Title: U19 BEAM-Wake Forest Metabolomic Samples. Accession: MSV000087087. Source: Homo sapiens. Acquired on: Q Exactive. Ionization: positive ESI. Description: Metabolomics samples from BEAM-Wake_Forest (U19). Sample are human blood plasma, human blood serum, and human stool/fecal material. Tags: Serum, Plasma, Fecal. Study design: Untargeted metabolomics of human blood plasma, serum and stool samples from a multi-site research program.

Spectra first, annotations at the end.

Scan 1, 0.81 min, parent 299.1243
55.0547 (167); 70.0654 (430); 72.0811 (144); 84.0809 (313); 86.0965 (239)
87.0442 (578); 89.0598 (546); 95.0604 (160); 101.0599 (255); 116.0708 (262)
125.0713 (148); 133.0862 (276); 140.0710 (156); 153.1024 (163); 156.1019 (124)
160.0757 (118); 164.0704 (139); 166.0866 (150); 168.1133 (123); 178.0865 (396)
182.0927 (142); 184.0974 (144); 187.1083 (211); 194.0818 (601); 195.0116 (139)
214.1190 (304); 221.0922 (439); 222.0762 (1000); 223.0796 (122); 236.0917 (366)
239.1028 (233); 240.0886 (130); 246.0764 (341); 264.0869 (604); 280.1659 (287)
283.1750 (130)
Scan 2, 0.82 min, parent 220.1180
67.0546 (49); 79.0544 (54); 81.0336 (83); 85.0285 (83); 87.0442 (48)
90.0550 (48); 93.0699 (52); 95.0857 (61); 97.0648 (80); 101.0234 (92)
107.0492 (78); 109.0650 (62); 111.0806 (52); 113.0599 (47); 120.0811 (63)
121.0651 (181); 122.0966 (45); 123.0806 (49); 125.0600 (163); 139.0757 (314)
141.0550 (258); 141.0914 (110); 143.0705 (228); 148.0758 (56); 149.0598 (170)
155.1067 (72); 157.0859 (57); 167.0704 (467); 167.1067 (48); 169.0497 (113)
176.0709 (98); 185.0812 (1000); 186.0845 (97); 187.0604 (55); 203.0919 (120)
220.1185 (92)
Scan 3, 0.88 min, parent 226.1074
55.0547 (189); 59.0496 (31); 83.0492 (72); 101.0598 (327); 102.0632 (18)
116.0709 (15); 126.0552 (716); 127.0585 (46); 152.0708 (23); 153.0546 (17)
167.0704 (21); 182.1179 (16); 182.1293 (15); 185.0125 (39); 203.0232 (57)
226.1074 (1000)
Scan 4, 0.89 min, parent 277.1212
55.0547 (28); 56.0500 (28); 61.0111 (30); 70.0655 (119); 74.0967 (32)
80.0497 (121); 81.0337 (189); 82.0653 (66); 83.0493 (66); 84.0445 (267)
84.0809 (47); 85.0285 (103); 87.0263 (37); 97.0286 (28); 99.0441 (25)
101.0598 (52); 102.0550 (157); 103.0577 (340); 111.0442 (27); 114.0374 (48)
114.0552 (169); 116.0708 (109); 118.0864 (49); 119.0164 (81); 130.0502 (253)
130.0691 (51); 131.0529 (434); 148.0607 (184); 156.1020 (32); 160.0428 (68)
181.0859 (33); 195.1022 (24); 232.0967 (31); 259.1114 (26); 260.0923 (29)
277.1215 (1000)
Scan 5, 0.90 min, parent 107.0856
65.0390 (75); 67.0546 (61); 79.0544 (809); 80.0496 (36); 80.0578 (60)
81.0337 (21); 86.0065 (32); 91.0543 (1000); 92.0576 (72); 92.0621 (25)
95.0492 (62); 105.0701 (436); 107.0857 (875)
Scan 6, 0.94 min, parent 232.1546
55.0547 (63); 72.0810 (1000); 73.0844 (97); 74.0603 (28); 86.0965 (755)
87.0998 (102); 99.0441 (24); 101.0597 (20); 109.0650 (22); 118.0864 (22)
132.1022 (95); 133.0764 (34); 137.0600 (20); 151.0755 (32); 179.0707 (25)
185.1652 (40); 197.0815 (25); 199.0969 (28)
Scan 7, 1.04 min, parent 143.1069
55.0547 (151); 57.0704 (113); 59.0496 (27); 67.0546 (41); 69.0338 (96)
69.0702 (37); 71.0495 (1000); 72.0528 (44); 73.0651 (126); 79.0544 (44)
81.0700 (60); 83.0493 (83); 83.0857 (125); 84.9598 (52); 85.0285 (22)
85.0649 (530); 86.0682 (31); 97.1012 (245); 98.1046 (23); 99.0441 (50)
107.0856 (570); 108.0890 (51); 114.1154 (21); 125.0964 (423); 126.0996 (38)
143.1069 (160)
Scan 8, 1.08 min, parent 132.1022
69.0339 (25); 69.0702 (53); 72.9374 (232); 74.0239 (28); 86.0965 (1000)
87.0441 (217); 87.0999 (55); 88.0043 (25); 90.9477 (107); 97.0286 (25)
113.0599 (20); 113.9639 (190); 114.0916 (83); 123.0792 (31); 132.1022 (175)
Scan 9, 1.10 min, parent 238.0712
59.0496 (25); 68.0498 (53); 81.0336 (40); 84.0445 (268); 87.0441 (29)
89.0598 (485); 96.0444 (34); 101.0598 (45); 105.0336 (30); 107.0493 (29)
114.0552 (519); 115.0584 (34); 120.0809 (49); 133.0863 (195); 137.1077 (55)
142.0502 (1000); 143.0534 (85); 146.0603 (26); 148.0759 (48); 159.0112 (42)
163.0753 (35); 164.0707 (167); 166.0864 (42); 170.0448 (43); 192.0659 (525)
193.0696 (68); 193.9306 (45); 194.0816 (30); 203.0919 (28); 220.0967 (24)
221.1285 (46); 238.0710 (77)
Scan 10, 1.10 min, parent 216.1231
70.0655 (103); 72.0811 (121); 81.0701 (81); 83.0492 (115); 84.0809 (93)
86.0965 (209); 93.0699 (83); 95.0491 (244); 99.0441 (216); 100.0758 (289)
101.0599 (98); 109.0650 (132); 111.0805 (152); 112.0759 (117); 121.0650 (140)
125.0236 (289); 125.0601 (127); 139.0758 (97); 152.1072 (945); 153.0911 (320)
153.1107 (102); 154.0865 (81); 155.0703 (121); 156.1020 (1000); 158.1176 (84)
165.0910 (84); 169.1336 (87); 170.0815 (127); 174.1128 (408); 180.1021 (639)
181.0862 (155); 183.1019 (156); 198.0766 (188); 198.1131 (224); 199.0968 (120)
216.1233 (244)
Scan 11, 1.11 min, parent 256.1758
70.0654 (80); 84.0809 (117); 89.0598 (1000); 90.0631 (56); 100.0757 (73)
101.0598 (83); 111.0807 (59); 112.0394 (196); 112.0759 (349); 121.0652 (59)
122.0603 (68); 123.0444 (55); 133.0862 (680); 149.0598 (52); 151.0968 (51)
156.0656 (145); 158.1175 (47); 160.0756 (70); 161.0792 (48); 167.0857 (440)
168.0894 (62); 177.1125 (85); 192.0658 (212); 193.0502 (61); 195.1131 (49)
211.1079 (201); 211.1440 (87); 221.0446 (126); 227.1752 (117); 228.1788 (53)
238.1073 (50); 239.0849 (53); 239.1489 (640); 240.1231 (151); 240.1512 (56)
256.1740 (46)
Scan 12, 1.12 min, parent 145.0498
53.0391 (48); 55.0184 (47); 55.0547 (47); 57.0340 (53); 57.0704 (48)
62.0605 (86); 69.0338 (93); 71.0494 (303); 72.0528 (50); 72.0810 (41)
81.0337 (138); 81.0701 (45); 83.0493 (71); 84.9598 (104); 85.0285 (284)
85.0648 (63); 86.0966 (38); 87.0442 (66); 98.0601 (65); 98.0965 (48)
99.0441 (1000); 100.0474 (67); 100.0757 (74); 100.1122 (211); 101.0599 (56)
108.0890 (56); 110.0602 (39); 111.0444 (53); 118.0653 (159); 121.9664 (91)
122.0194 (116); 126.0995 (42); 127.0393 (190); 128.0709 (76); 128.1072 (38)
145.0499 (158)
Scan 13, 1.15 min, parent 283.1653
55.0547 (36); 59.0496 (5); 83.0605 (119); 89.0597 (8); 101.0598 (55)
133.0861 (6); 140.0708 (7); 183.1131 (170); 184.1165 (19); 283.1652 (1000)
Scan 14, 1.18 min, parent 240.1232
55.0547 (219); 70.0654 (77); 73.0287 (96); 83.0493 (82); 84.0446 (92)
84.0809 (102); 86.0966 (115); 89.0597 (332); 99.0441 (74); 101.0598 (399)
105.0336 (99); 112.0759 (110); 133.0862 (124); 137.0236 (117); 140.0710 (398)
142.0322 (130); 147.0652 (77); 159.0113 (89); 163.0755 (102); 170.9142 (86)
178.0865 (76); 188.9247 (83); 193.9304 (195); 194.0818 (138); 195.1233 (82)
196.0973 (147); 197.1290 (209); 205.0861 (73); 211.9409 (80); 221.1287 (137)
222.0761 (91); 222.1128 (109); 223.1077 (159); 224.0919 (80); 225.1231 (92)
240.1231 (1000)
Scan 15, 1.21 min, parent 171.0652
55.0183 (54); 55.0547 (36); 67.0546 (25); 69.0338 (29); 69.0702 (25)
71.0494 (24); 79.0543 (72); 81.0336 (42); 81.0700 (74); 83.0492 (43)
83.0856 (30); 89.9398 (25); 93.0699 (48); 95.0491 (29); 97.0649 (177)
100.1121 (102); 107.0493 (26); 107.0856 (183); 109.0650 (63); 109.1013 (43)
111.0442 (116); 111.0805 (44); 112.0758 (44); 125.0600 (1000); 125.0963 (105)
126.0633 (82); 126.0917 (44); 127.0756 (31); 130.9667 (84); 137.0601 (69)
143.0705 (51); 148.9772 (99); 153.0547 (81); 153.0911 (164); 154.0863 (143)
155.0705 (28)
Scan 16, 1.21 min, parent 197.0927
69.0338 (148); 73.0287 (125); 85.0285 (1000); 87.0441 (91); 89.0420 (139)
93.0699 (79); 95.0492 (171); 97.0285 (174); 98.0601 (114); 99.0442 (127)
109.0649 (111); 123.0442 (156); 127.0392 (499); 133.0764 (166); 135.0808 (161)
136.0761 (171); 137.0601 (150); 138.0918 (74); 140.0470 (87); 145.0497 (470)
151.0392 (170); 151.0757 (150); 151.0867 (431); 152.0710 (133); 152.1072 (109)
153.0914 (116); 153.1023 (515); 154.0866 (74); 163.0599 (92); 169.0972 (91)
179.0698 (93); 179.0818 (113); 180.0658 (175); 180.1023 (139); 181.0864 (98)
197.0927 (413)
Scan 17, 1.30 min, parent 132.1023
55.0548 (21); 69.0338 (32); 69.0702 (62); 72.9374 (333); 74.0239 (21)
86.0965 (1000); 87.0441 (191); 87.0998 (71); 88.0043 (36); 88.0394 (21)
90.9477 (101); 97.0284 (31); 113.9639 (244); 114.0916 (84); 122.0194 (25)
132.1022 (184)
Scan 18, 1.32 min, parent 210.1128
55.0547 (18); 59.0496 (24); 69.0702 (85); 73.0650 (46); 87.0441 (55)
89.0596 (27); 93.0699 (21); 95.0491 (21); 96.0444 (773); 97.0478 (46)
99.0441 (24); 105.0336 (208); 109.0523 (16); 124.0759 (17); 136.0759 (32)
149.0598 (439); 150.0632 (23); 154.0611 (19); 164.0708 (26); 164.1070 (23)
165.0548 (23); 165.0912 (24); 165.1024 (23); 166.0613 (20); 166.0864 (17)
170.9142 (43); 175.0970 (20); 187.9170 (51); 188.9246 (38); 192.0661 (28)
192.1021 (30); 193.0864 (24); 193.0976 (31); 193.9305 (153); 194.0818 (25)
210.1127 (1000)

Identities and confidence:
1 (299.1243): Composition C13H19N2O6+; not identified further.
Structure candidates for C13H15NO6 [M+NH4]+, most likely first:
  O=C(O)CCc1cc(O)c2n(c1=O)C(C(=O)O)CCC2 11%
  something else 89%
2 (220.1180): Composition C9H18NO5+; not identified further.
3 (226.1074): C11H16NO4+; most likely C11H15NO4 as [M+H]+. No structure assigned.
Structure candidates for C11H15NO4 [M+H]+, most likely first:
  5-(3-hydroxy-2-methyl-4-oxo-1-pyridinyl)pentanoic acid, Cc1c(O)c(=O)ccn1CCCCC(=O)O 17%
  Cc1cc(O)cc(=O)n1CCCCC(=O)O (in silico) 6%
  something else 77%
4 (277.1212): Best ion formula, uncertain: C11H21N2O4S+. Another ion of the same compound would help confirm this.
5 (107.0856): Composition C8H11+; not identified further.
Structure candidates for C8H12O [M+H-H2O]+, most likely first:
  2,5-dimethylcyclohexa-2,4-dien-1-ol, CC1=CC=C(C)C(O)C1 7%
  1,5-dimethylcyclohexa-2,4-dien-1-ol, CC1=CC=CC(C)(O)C1 6%
  1,4-dimethylcyclohexa-2,4-dien-1-ol, CC1=CCC(C)(O)C=C1 5%
  something else 82%
6 (232.1546): Composition C11H22NO4+; not identified further.
7 (143.1069): Fragment formulas: 107.0856 C8H11+, 71.0495 C4H7O+. Composition C8H15O2+; not identified further.
8 (132.1022): Fragments: 114.0916 C6H12NO+, 87.0441 C4H7O2+, 86.0965 C5H12N+, 69.0702 C5H9+. C6H14NO2+; most likely C6H13NO2 as [M+H]+. No structure assigned.
Structure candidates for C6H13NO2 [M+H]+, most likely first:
  Leucine, CC(C)CC(N)C(=O)O 22%
  Isoleucine, CCC(C)C(N)C(=O)O 12%
  Norleucine, CCCCC(N)C(=O)O 5%
  something else 61%
9 (238.0712): C11H12NO5+; most likely C11H11NO5 as [M+H]+. No structure assigned.
Structure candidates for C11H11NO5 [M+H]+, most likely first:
  O=C(CN1C(=O)CCC1C(=O)O)c1ccco1 48%
  something else 52%
10 (216.1231): Assigned ions: 180.1021 C10H14NO2+, 174.1128 C8H16NO3+, 156.1020 C8H14NO2+, 153.0911 C9H13O2+, 152.1072 C9H14NO+, 100.0758 C5H10NO+. Composition C10H18NO4+; not identified further.
11 (256.1758): Peaks explained: 239.1489 C10H23O6+, 133.0862 C6H13O3+, 89.0598 C4H9O2+. Composition C10H26NO6+; not identified further.
12 (145.0498): Composition C6H9O4+; not identified further.
13 (283.1653): Best ion formula, uncertain: C14H23N2O4+.
Structure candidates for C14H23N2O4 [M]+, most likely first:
  Cc1n(CCCCC(=O)O)cc[n+]1CCCCC(=O)O (in silico) 16%
  something else 84%
14 (240.1232): Composition C12H18NO4+; not identified further.
15 (171.0652): C8H11O4+; most likely C8H10O4 as [M+H]+. No structure assigned.
16 (197.0927): Fragments: 180.0658 C9H10NO3+, 153.1023 C8H13N2O+, 151.0867 C8H11N2O+, 127.0392 C6H7O3+, 97.0285 C5H5O2+, 85.0285 C4H5O2+. C9H13N2O3+ fits the precursor and fragments; [M+H]+ of C9H12N2O3. Structure not assigned.
17 (132.1023): C6H14NO2+; most likely C6H13NO2 as [M+H]+. No structure assigned.
Structure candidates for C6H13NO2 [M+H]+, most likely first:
  Leucine, CC(C)CC(N)C(=O)O 22%
  Isoleucine, CCC(C)C(N)C(=O)O 12%
  Norleucine, CCCCC(N)C(=O)O 5%
  something else 61%
18 (210.1128): Peaks explained: 149.0598 C9H9O2+, 105.0336 C7H5O+, 96.0444 C5H6NO+. Composition C11H16NO3+; not identified further.
Structure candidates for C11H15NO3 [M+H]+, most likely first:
  N,N-bis(2-hydroxyethyl)benzamide, O=C(c1ccccc1)N(CCO)CCO 22%
  something else 78%
